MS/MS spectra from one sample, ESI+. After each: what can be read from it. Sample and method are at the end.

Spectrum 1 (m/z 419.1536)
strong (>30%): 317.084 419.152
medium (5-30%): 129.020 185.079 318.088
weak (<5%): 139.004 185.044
Ion C16H28NaO11+, likely [M+Na]+ of C16H28O11; structure open. Likely class: Fatty Acyls. RT = 2.2 min.
Structure candidates for C16H28O11 [M+Na]+, most likely first: CCC(C)C(=O)OC1OC(COC2OCC(O)C(O)C2O)C(O)C(O)C1O (0.14); 1-(3-Methylbutanoyl)-6-apiosylglucose, CC(C)CC(=O)OC1OC(COC2OCC(O)(CO)C2O)C(O)C(O)C1O (0.06); none of these (0.80)
Peaks: 185.044 = C8H9O5+; 185.079 = C7H14NaO4+; 317.084 = C11H18NaO9+; 419.152 = C16H28NaO11+ precursor

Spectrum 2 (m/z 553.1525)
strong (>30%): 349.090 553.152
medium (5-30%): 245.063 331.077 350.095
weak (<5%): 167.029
Ion C23H30NaO14+, likely [M+Na]+ of C23H30O14; structure open. Likely class: Cinnamic acids and derivatives. RT = 2.9 min.
Peaks: 245.063 = C8H14NaO7+; 349.090 = C15H18NaO8+; 553.152 = C23H30NaO14+ precursor

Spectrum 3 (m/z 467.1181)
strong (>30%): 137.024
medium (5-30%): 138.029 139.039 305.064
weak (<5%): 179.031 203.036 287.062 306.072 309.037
Ion C21H23O12+, likely [M+H]+ of C21H22O12; structure open. Likely class: Flavonoids. RT = 3.0 min.
Peaks: 137.024 = C7H5O3+; 139.039 = C7H7O3+

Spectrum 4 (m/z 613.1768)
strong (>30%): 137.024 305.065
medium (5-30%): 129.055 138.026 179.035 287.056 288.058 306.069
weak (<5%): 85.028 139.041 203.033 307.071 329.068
Composition C27H33O16+; not identified further. RT = 3.0 min.
Peaks: 85.028 = C4H5O2+; 129.055 = C6H9O3+; 137.024 = C7H5O3+; 179.035 = C9H7O4+; 287.056 = C15H11O6+; 305.065 = C15H13O7+; 329.068 = C17H13O7+

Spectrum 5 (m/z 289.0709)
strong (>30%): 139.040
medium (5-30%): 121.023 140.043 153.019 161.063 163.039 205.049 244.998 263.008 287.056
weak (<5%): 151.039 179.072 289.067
Composition C15H13O6+; not identified further. Likely class: Flavonoids. RT = 3.2 min.
Structure candidates, most likely first: Epigallocatechin, Oc1cc(O)c2c(c1)OC(c1cc(O)c(O)c(O)c1)C(O)C2 as [M+H-H2O]+ (0.30); O=C1C=CC(C2Oc3cc(O)cc(O)c3CC2O)=CC1=O as [M+H]+ (0.05); none of these (0.65)
Peaks: 139.040 = C7H7O3+; 151.039 = C8H7O3+; 153.019 = C7H5O4+; 163.039 = C9H7O3+; 205.049 = C11H9O4+ loss of C4H4O2

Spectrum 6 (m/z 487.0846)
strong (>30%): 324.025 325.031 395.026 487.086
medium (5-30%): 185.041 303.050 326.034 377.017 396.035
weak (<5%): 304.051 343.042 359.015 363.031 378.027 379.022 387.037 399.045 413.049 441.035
[M+Na]+ of C21H20O12: Hyperoside, O=c1c(OC2OC(CO)C(O)C(O)C2O)c(-c2ccc(O)c(O)c2)oc2cc(O)cc(O)c12, or an isomer much like it. Likely class: Flavonoids. RT = 3.8 min.
Structure candidates for C21H20O12 [M+Na]+, most likely first: Hyperoside, O=c1c(OC2OC(CO)C(O)C(O)C2O)c(-c2ccc(O)c(O)c2)oc2cc(O)cc(O)c12 (0.41); Spiraeoside, O=c1c(O)c(-c2ccc(OC3OC(CO)C(O)C(O)C3O)c(O)c2)oc2cc(O)cc(O)c12 (0.04); none of these (0.55)
Peaks: 303.050 = C15H11O7+; 324.025 = C15H9NaO7+•; 325.031 = C15H10NaO7+; 343.042 = C15H12NaO8+; 363.031 = C14H12NaO10+; 377.017 = C16H9O11+; 387.037 = C18H11O10+; 395.026 = C16H11O12+ loss of C5H9Na; 396.035 = C16H12O12+•; 487.086 = C21H20NaO12+ precursor

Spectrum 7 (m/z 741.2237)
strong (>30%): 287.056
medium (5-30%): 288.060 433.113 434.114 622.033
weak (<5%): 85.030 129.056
Ion C33H41O19+, likely [M+H]+ of C33H40O19; structure open. Another ion of the same compound would help confirm this. RT = 3.8 min.
Peaks: 287.056 = C15H11O6+; 433.113 = C21H21O10+

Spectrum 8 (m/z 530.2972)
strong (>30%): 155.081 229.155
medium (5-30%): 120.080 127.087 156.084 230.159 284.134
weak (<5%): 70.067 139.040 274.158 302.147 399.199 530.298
Ion C27H40N5O6+, likely [M+H]+ of C27H39N5O6; structure open. Likely class: Polypeptides. RT = 4.2 min.
Structure candidates for C27H39N5O6 [M+H]+, most likely first: CCC(C)C(NC(=O)C1CCCN1C(=O)C(Cc1ccccc1)NC(=O)C1CCCN1C(=O)CN)C(=O)O (0.49); CC(C)CC(NC(=O)C1CCCN1C(=O)C(Cc1ccccc1)NC(=O)C1CCCN1C(=O)CN)C(=O)O (0.21); none of these (0.30)
Peaks: 120.080 = C8H10N+; 127.087 = C6H11N2O+; 139.040 = C7H7O3+; 155.081 = C7H11N2O2+; 229.155 = C11H21N2O3+; 274.158 = C20H20N+; 302.147 = C11H20N5O5+; 530.298 = C27H40N5O6+ precursor

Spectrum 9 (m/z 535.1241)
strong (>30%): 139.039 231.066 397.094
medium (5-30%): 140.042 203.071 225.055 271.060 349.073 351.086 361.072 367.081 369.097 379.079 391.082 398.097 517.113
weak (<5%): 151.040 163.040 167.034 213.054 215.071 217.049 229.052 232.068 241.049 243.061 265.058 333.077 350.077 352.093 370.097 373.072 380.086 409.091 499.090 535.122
Ion C28H23O11+, likely [M+H]+ of C28H22O11; structure open. Likely class: Flavonoids. RT = 4.3 min.
Structure candidates for C28H22O11 [M+H]+, most likely first: Theanaphthoquinone, O=C1C=C(C2Oc3cc(O)cc(O)c3CC2O)c2cc(C3Oc4cc(O)cc(O)c4CC3O)cc(O)c2C1=O (0.48); none of these (0.52)
Peaks: 139.039 = C7H7O3+; 151.040 = C8H7O3+; 203.071 = C12H11O3+; 225.055 = C14H9O3+; 231.066 = C13H11O4+; 241.049 = C14H9O4+; 271.060 = C15H11O5+; 333.077 = C20H13O5+; 349.073 = C20H13O6+; 351.086 = C20H15O6+; 361.072 = C21H13O6+; 367.081 = C20H15O7+; 369.097 = C20H17O7+; 391.082 = C22H15O7+; 397.094 = C21H17O8+; 517.113 = C28H21O10+ loss of H2O; 535.122 = C28H23O11+ precursor

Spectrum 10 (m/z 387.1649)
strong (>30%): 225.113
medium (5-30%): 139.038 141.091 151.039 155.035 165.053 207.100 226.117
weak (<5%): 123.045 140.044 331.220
Ion C18H27O9+, likely [M+H]+ of C18H26O9; structure open. Likely class: Organooxygen compounds. RT = 5.1 min.
Peaks: 139.038 = C7H7O3+; 141.091 = C8H13O2+; 151.039 = C8H7O3+; 155.035 = C7H7O4+; 225.113 = C12H17O4+

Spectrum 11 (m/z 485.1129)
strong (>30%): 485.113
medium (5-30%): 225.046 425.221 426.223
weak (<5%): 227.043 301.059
Composition C23H21F3N2NaO3S+; not identified further. Another ion of the same compound would help confirm this. RT = 8.3 min

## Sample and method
Source given for the study: food metagenome
Instrument: maXis
Sample: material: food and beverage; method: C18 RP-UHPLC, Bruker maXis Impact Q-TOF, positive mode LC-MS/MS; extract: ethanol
Title: Global Foodomics dataset 3500
Accession: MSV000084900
